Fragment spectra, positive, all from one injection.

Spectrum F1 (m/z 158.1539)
strong (>30%): 158.1539 [C9H20NO+ (precursor)] 102.0914 [C5H12NO+ (loss of C4H8)]
medium (5-30%): 112.1120 [C7H14N+ (loss of C2H6O)] 112.0757 86.0964 [C5H12N+ (loss of C4H8O)] 84.0808 [C5H10N+ (loss of C4H10O)] 70.0652 [C4H8N+ (loss of C5H12O)] 57.0702 [C4H9+] 56.0498 [C3H6N+]
weak (<5%): 140.0707 102.0550 98.0601 84.0444 69.0700 [C5H9+ (loss of C4H11NO)]
Result: C9H20NO+; most likely C9H19NO as [M+H]+. No structure assigned. Confidence 0.99. tR 2.8 min.
Structure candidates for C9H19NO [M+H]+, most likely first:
- N,N-dibutylformamide, CCCCN(C=O)CCCC (0.12)
- N-(2-methylpropyl)pentanamide, CCCCC(=O)NCC(C)C (0.04)
- not listed (0.84)

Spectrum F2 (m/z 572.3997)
strong (>30%): 131.0703 [C6H11O3+] 59.0494 [C3H7O+]
medium (5-30%): 117.0910 [C6H13O2+] 103.0754 [C5H11O2+] 86.0964 70.0652
weak (<5%): 189.1123 [C9H17O4+] 72.0809
Result: C27H58NO11+; most likely C27H54O11 as [M+NH4]+. No structure assigned. Confidence 0.97. tR 2.8 min.
Structure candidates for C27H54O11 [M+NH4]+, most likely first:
- CC(O)COC(C)COC(C)COC(C)COC(C)COC(C)COC(C)COC(C)COC(C)C(=O)O (in silico) (0.10)
- CC(O)COC(C)COC(C)COC(C)C(=O)OC(C)COC(C)COC(C)COC(C)COC(C)CO (0.08)
- CC(O)COC(C)COC(C)COC(C)COC(C)COC(C)COC(C)COC(C)COCCC(=O)O (0.07)
- not listed (0.75)

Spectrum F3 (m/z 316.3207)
strong (>30%): 316.3205 [C19H42NO2+ (precursor)] 106.0862
medium (5-30%): 88.0756 71.0855 [C5H11+] 70.0652 57.0702 [C4H9+]
weak (<5%): 85.1011 [C6H13+]
Result: Ion formula C19H42NO2+; adduct and structure open. Confidence 1.00. tR 2.8 min.

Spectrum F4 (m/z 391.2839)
strong (>30%): 355.2630 [C24H35O2+ (loss of 2 H2O)] 309.2575 [C23H33+ (loss of CH6O4)] 149.0233 [C8H5O3+]
medium (5-30%): 373.2735 [C24H37O3+ (loss of H2O)] 337.2527 [C24H33O+ (loss of 3 H2O)] 159.1168 [C12H15+] 147.1169 [C11H15+] 145.1012 [C11H13+] 107.0855 [C8H11+] 105.0699 [C8H9+] 95.0855 [C7H11+] 81.0699 [C6H9+] 71.0856 [C5H11+] 57.0702 [C4H9+]
Result: Ion formula C24H39O4+; adduct and structure open. Confidence 1.00. tR 2.8 min.

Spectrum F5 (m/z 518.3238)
strong (>30%): 184.0733 104.1069 [C5H14NO+] 86.0964 [C5H12N+]
medium (5-30%): 518.3240 [C24H50NNaO7P+ (precursor)] 500.3134 124.9998 71.0730 60.0810 [C3H10N+]
Result: Ion formula C24H50NNaO7P+; adduct and structure open. Another ion of the same compound would help confirm this. Confidence 0.95. tR 2.9 min.

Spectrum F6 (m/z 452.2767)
strong (>30%): 311.2581 [C19H35O3+] 124.9999 [C2H6O4P+] 104.1070 [C5H14NO+] 86.0964 [C5H12N+]
medium (5-30%): 280.2638 [C18H34NO+] 184.0734 [C5H15NO4P+] 181.0260 [C5H10O5P+] 95.0855 [C7H11+] 83.0855 [C6H11+] 81.0699 [C6H9+] 69.0700 [C5H9+] 62.0603 [C2H8NO+] 60.0811 [C3H10N+] 55.0546 [C4H7+]
Result: Ion formula C21H43NO7P+; adduct and structure open. Likely class: Glycerophospholipids. Confidence 0.99. tR 2.9 min.

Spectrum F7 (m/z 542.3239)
strong (>30%): 542.3235 [C28H49NO7P+ (precursor)] 184.0734 [C5H15NO4P+] 124.9999 [C2H6O4P+] 104.1070 [C5H14NO+] 86.0964 [C5H12N+]
medium (5-30%): 483.2483 146.9817 95.0855 [C7H11+] 81.0699 [C6H9+] 71.0730 70.0652 [C4H8N+] 67.0544 [C5H7+] 60.0811 [C3H10N+]
weak (<5%): 524.3134 [C28H47NO6P+ (loss of H2O)]
Result: Ion formula C28H49NO7P+; adduct and structure open. Confidence 1.00. tR 2.9 min.

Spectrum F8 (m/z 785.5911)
strong (>30%): 357.2785 [C24H37O2+]
medium (5-30%): 339.2680 [C24H35O+] 215.1794 [C16H23+] 147.1168 [C11H15+] 135.1168 [C10H15+] 133.1012 [C10H13+] 121.1012 [C9H13+] 119.0856 [C9H11+] 109.1012 [C8H13+] 107.0855 [C8H11+] 105.0699 [C8H9+] 95.0855 [C7H11+] 93.0699 [C7H9+] 81.0699 [C6H9+]
Result: Ion formula C48H81O8+; adduct and structure open. Likely class: Steroids and steroid derivatives. Confidence 1.00. tR 2.9 min.
Structure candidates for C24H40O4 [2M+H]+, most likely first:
- Deoxycholic acid, CC(CCC(=O)O)C1CCC2C3CCC4CC(O)CCC4(C)C3CC(O)C12C (0.30)
- ChenoDeoxyCholic acid, CC(CCC(=O)O)C1CCC2C3C(O)CC4CC(O)CCC4(C)C3CCC12C (0.04)
- not listed (0.66)

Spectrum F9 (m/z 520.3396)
strong (>30%): 184.0732 [C5H15NO4P+] 104.1069 [C5H14NO+] 86.0963 [C5H12N+]
medium (5-30%): 520.3395 [C26H51NO7P+ (precursor)] 124.9997 [C2H6O4P+] 71.0730 60.0810 [C3H10N+]
Result: lysophosphatidylcholine; LPC 18:2; C26H50NO7P; [M+H]+. tR 2.9 min.

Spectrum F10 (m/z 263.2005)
strong (>30%): 263.2005 [C17H27O2+ (precursor)] 133.1011 [C10H13+] 119.0855 [C9H11+] 105.0699 [C8H9+] 93.0698 [C7H9+] 91.0542 [C7H7+] 81.0699 [C6H9+] 79.0542 [C6H7+]
medium (5-30%): 245.1898 [C17H25O+ (loss of H2O)] 161.0960 [C11H13O+] 147.1167 [C11H15+] 107.0855 [C8H11+] 67.0543 [C5H7+] 55.0546 [C4H7+]
Result: Ion formula C17H27O2+; adduct and structure open. Confidence 1.00. tR 2.9 min.

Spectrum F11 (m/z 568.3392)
strong (>30%): 184.0733 [C5H15NO4P+] 124.9998 [C2H6O4P+] 104.1069 [C5H14NO+] 86.0964 [C5H12N+]
medium (5-30%): 568.3394 [C30H51NO7P+ (precursor)] 71.0730 60.0810 [C3H10N+]
weak (<5%): 98.9841 [H4O4P+]
Result: LPC 22:6, C30H50NO7P, [M+H]+; lysophosphatidylcholine by its class-specific fragments. tR 2.9 min.

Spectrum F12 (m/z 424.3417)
strong (>30%): 424.3414 [C25H46NO4+ (precursor)] 85.0284 [C4H5O2+]
medium (5-30%): 252.2686 [C17H34N+] 69.0700 [C5H9+] 60.0810 [C3H10N+] 55.0546 [C4H7+]
weak (<5%): 81.0699 [C6H9+]
Result: Ion formula C25H46NO4+; adduct and structure open. Confidence 0.99. tR 2.9 min.

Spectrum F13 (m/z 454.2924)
strong (>30%): 313.2736 [C19H37O3+]
medium (5-30%): 393.2399 [C19H38O6P+ (loss of C2H7NO)] 282.2791 [C18H36NO+] 95.0855 [C7H11+] 85.1012 [C6H13+] 81.0699 [C6H9+] 71.0856 [C5H11+] 62.0603 [C2H8NO+] 57.0702 [C4H9+]
weak (<5%): 155.0103 [C3H8O5P+] 98.9842 [H4O4P+] 83.0855 [C6H11+] 67.0544 [C5H7+] 57.0338 [C3H5O+]
Result: Lipid: LPE 16:0 (C21H44NO7P, [M+H]+). tR 2.9 min.

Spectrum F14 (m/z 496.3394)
strong (>30%): 184.0733 [C5H15NO4P+] 86.0964 [C5H12N+]
medium (5-30%): 496.3398 [C24H51NO7P+ (precursor)] 124.9998 [C2H6O4P+] 104.1069 [C5H14NO+] 60.0810 [C3H10N+]
Result: Level 3: LPC 16:0 | C24H50NO7P | [M+H]+. tR 2.9 min.

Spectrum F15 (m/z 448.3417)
strong (>30%): 448.3422 [C27H46NO4+ (precursor)] 85.0284 [C4H5O2+]
medium (5-30%): 107.0855 [C8H11+] 95.0855 [C7H11+] 93.0699 [C7H9+] 91.0543 [C7H7+] 81.0699 [C6H9+] 79.0543 [C6H7+] 69.0700 [C5H9+] 67.0544 [C5H7+] 60.0811 [C3H10N+] 55.0546 [C4H7+]
weak (<5%): 144.1019 [C7H14NO2+] 121.1012 [C9H13+]
Result: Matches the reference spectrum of CAR 20:4: C27H45NO4, ion [M+H]+. tR 2.9 min.

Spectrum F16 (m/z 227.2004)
strong (>30%): 191.1796 [C14H23+ (loss of 2 H2O)] 135.1168 121.1012 [C9H13+] 107.0856 [C8H11+] 97.1013 [C7H13+] 95.0856 [C7H11+] 93.0700 [C7H9+] 86.0965 83.0855 [C6H11+] 81.0700 [C6H9+] 69.0700 [C5H9+] 67.0544 [C5H7+] 57.0702 [C4H9+] 55.0546 [C4H7+]
Result: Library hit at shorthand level: FA 14:1 | C14H26O2 | [M+H]+. The chain is known only by its carbons and double bonds. tR 2.9 min.

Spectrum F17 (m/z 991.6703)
strong (>30%): 496.3381 184.0727 [C5H15NO4P+] 124.9994 [C2H6O4P+] 104.1066 [C5H14NO+] 86.0961 [C5H12N+]
medium (5-30%): 98.9839 [H4O4P+] 71.0728
weak (<5%): 478.3279 [C24H49NO6P+]
Result: Ion formula C48H101N2O14P2+; adduct and structure open. Confidence 0.98. tR 2.9 min.

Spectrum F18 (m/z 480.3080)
strong (>30%): 339.2891 [C21H39O3+]
medium (5-30%): 308.2946 [C20H38NO+] 121.1011 [C9H13+] 109.1012 [C8H13+] 97.1012 [C7H13+] 95.0855 [C7H11+] 93.0699 [C7H9+] 83.0855 [C6H11+] 81.0699 [C6H9+] 69.0700 [C5H9+] 67.0544 [C5H7+] 62.0603 [C2H8NO+] 57.0702 [C4H9+] 55.0546 [C4H7+]
Result: Fragments are those of a lysophosphatidylethanolamine. Mass fits LPE 18:1, C23H46NO7P, as [M+H]+. tR 2.9 min.

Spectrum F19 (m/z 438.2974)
strong (>30%): 438.2977 [C21H45NO6P+ (precursor)] 420.2872 [C21H43NO5P+ (loss of H2O)] 284.2947 [C18H38NO+] 266.2842 [C18H36N+] 84.0808 [C5H10N+]
medium (5-30%): 364.2607 [C18H39NO4P+ (loss of C3H6O2)] 155.0103 [C3H8O5P+] 98.9842 [H4O4P+] 83.0855 [C6H11+] 69.0700 58.0654 57.0702 56.0498 55.0546
Result: Tentative: LPE O-16:1 (C21H44NO6P, [M+H]+). tR 3.0 min.

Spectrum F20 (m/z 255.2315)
strong (>30%): 237.2213 [C16H29O+ (loss of H2O)] 219.2108 [C16H27+ (loss of 2 H2O)] 135.1169 [C10H15+] 121.1012 [C9H13+] 107.0856 [C8H11+] 97.1012 [C7H13+] 95.0856 [C7H11+] 93.0699 [C7H9+] 83.0855 [C6H11+] 81.0699 [C6H9+] 71.0856 [C5H11+] 69.0700 [C5H9+] 57.0702 [C4H9+] 55.0546 [C4H7+]
Result: Ion formula C16H31O2+; adduct and structure open. Likely class: Fatty Acyls. Confidence 1.00. tR 3.0 min.

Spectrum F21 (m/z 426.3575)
strong (>30%): 426.3575 [C25H48NO4+ (precursor)] 85.0284 [C4H5O2+]
medium (5-30%): 60.0810 [C3H10N+]
Result: Ion formula C25H48NO4+; adduct and structure open. Confidence 1.00. tR 3.0 min.

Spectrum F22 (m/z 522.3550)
strong (>30%): 184.0733 [C5H15NO4P+] 124.9998 [C2H6O4P+] 104.1069 [C5H14NO+] 86.0964 [C5H12N+]
medium (5-30%): 522.3553 [C26H53NO7P+ (precursor)] 504.3448 [C26H51NO6P+ (loss of H2O)] 71.0730 60.0810 [C3H10N+]
Result: Fragments are those of a lysophosphatidylcholine. Mass fits LPC 18:1, C26H52NO7P, as [M+H]+. The chain is known only by its carbons and double bonds. tR 3.0 min.

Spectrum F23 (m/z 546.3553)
strong (>30%): 184.0734 [C5H15NO4P+] 104.1070 [C5H14NO+] 86.0964 [C5H12N+]
medium (5-30%): 546.3550 [C28H53NO7P+ (precursor)] 528.3451 [C28H51NO6P+ (loss of H2O)] 124.9998 [C2H6O4P+] 98.9842 [H4O4P+] 88.0393 [C3H6NO2+] 71.0730 60.0811 [C3H10N+]
weak (<5%): 361.2737 [C23H37O3+]
Result: [M+H]+ of LPC 20:3, C28H52NO7P (rule-based lipid annotation). tR 3.0 min.

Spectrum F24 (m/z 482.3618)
strong (>30%): 104.1070 [C5H14NO+] 86.0964 [C5H12N+]
medium (5-30%): 482.3615 [C24H53NO6P+ (precursor)] 341.3007 184.0734 [C5H15NO4P+] 124.9999 [C2H6O4P+] 60.0810 [C3H10N+]
weak (<5%): 71.0730
Result: [M+H]+ of LPC O-16:0, C24H52NO6P; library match, given at the level the spectrum supports. Branching and the place of the chain on the backbone are not determined. tR 3.0 min.

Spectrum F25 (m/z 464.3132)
strong (>30%): 464.3132 [C23H47NO6P+ (precursor)] 446.3025 [C23H45NO5P+ (loss of H2O)] 310.3102 [C20H40NO+] 292.2996 [C20H38N+] 84.0807 [C5H10N+]
medium (5-30%): 155.0102 [C3H8O5P+] 98.9841 [H4O4P+] 95.0855 [C7H11+] 81.0698 [C6H9+] 70.0652 [C4H8N+] 69.0699 [C5H9+] 67.0543 [C5H7+] 56.0498 [C3H6N+] 55.0545 [C4H7+]
Result: C23H47NO6P+; most likely C23H46NO6P as [M+H]+. No structure assigned. Confidence 0.96. tR 3.0 min.
Structure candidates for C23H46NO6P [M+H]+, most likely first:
- CCCCCC=CCC=CCCCCCCCCNCCOP(=O)(O)OCC(O)CO (in silico) (0.13)
- not listed (0.87)

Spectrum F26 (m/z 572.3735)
strong (>30%): 184.0733 [C5H15NO4P+] 124.9998 [C2H6O4P+] 104.1069 [C5H14NO+] 86.0964 [C5H12N+]
medium (5-30%): 572.3703 [C30H55NO7P+ (precursor)] 98.9841 [H4O4P+] 71.0730 60.0810 [C3H10N+]
weak (<5%): 554.3602 [C30H53NO6P+ (loss of H2O)]
Result: Lipid: LPC 22:4 (C30H54NO7P, [M+H]+). Double-bond position and branching are not determined. tR 3.0 min.

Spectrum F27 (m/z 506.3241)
strong (>30%): 184.0733 [C5H15NO4P+] 124.9998 [C2H6O4P+] 104.1070 [C5H14NO+] 86.0964 [C5H12N+]
medium (5-30%): 365.3047 [C23H41O3+] 240.0994 [C8H19NO5P+] 181.0260 [C5H10O5P+] 98.9842 [H4O4P+] 95.0855 [C7H11+] 88.0393 [C3H6NO2+] 81.0699 [C6H9+] 71.0730 67.0543 [C5H7+] 60.0810 [C3H10N+]
Result: Ion formula C25H49NO7P+; adduct and structure open. Likely class: Glycerophospholipids. Confidence 1.00. tR 3.0 min.

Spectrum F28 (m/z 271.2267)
strong (>30%): 271.2267 [C16H31O3+ (precursor)] 217.1951 [C16H25+ (loss of 3 H2O)] 109.1012 [C8H13+] 97.1013 [C7H13+] 95.0855 [C7H11+] 83.0855 [C6H11+] 81.0699 [C6H9+] 71.0856 [C5H11+] 69.0700 [C5H9+] 67.0544 [C5H7+] 57.0702 [C4H9+] 55.0546 [C4H7+]
medium (5-30%): 253.2163 [C16H29O2+ (loss of H2O)] 235.2058 [C16H27O+ (loss of 2 H2O)]
Result: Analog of FA 18:2;O; mass difference -26.0157, -C2H2. (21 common, 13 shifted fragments) That gives C16H30O3 ([M+H]+). Most simply C2H2 fewer, position undetermined. Treat the relationship as a lead only. tR 3.0 min.

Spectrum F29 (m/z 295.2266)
strong (>30%): 277.2161 [C18H29O2+ (loss of H2O)] 179.1429 [C12H19O+] 93.0699 [C7H9+] 81.0699 [C6H9+] 81.0335 [C5H5O+] 79.0542 [C6H7+] 67.0543 [C5H7+]
medium (5-30%): 151.1117 [C10H15O+] 107.0855 [C8H11+] 95.0855 [C7H11+] 95.0491 [C6H7O+] 91.0542 [C7H7+] 71.0856 [C5H11+] 69.0700 [C5H9+]
Result: Lipid FA 18:3;O (C18H30O3, [M+H]+), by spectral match. Only the carbons, unsaturation and extra oxygens of the chain are known. tR 3.0 min.

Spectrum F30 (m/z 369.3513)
strong (>30%): 369.3511 [C27H45+ (precursor)] 109.1012 [C8H13+] 95.0855 [C7H11+] 81.0699 [C6H9+]
medium (5-30%): 161.1324 [C12H17+] 147.1169 [C11H15+] 135.1168 [C10H15+] 121.1012 [C9H13+] 107.0856 [C8H11+] 93.0699 [C7H9+] 85.0285 83.0855 [C6H11+] 69.0700 [C5H9+] 67.0544 [C5H7+]
Result: Ion formula C27H45+; adduct and structure open. Confidence 1.00. tR 3.0 min.

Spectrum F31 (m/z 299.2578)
strong (>30%): 299.2583 [C18H35O3+ (precursor)] 263.2372 [C18H31O+ (loss of 2 H2O)] 245.2264 [C18H29+ (loss of 3 H2O)] 109.1012 [C8H13+] 97.1012 [C7H13+] 95.0855 [C7H11+] 83.0855 [C6H11+] 81.0699 [C6H9+] 69.0700 [C5H9+] 67.0544 [C5H7+] 57.0702 [C4H9+] 55.0546 [C4H7+]
medium (5-30%): 111.1168 [C8H15+] 93.0699 [C7H9+]
Result: Ion formula C18H35O3+; adduct and structure open. Confidence 1.00. tR 3.0 min.

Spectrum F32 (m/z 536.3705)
strong (>30%): 536.3716 [C27H55NO7P+ (precursor)] 184.0734 [C5H15NO4P+] 124.9999 [C2H6O4P+] 104.1070 [C5H14NO+] 86.0964 [C5H12N+]
medium (5-30%): 518.3605 [C27H53NO6P+ (loss of H2O)] 71.0730 60.0810 [C3H10N+]
weak (<5%): 100.1121 [C6H14N+]
Result: lysophosphatidylcholine; LPC 19:1; C27H54NO7P; [M+H]+. tR 3.0 min.

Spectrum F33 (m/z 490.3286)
strong (>30%): 490.3299 [C25H49NO6P+ (precursor)] 472.3190 [C25H47NO5P+ (loss of H2O)] 336.3257 [C22H42NO+] 318.3155 [C22H40N+] 81.0699 [C6H9+] 67.0544 [C5H7+]
medium (5-30%): 98.9843 [H4O4P+] 95.0856 [C7H11+] 86.0964 [C5H12N+] 84.0807 [C5H10N+] 79.0545 [C6H7+] 70.0653 [C4H8N+] 69.0700 [C5H9+] 55.0546 [C4H7+]
Result: C25H49NO6P+; most likely C25H48NO6P as [M+H]+. No structure assigned. Confidence 0.92. tR 3.0 min.
Structure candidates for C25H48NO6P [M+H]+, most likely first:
- CCCCCC=CCC=CCC=CCCCCCCCNCCOP(=O)(O)OCC(O)CO (in silico) (0.06)
- not listed (0.94)

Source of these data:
Species: Mus musculus
Mass spectrometer: Q Exactive
Study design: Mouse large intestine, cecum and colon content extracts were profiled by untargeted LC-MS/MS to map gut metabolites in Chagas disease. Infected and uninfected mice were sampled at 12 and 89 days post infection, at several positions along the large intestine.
Sample metadata: treatment: uninfected control; material: cecum tissue; method: reverse phase C8, positive ESI, Q Exactive Plus, ddMS2; health: healthy; time: 89 days post infection
Title: Mice GIMap Large-Intestine Positive
MassIVE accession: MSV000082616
